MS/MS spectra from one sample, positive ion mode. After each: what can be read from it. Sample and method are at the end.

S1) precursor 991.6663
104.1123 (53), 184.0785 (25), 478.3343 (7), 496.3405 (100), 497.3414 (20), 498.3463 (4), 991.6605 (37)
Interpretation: The ion is C48H101N2O14P2+. Class: Glycerophospholipids. Observed at 8.7 min.

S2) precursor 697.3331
57.0744 (5), 83.0545 (2), 147.1217 (7), 189.1686 (3), 239.0508 (4), 260.9976 (2), 337.0260 (14), 393.0887 (29), 394.0919 (3), 469.1192 (3), 525.1788 (24, C27H22FN8O3+), 526.1839 (9), 581.2413 (59, C31H30FN8O3+), 582.2444 (17), 583.2492 (3), 637.3033 (100, C35H38FN8O3+), 638.3060 (28), 639.3096 (6), 659.2833 (12), 697.3336 (10, C36H42FN10O4+ precursor)
Interpretation: C36H42FN10O4+ fits the precursor and fragments; [M+H]+ of C36H41FN10O4. Structure not assigned. Observed at 10.1 min.

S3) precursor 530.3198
44.0538 (35), 45.0569 (6), 55.0591 (8), 62.0649 (54), 67.0583 (8), 69.0745 (6), 79.0582 (8), 81.0750 (8), 91.0588 (13), 93.0742 (17), 95.0901 (10), 98.9893 (9), 107.0901 (12), 121.1049 (5), 131.0905 (11), 133.1053 (5), 135.1219 (7), 145.1074 (8), 173.0244 (6), 216.0674 (11), 358.3116 (7), 389.3068 (69), 390.3134 (20, C21H45NO3P+), 487.2702 (5), 512.3160 (37), 513.3196 (10), 530.3248 (100, C27H49NO7P+ precursor)
Interpretation: Lipid: LPE 22:4 (C27H48NO7P, [M+H]+). Double-bond position and branching are not determined. Observed at 8.9 min.

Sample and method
Species: Mus musculus
MS platform: impact II
This injection: method: reversed-phase C18, positive mode, Impact II QTOF
Dataset: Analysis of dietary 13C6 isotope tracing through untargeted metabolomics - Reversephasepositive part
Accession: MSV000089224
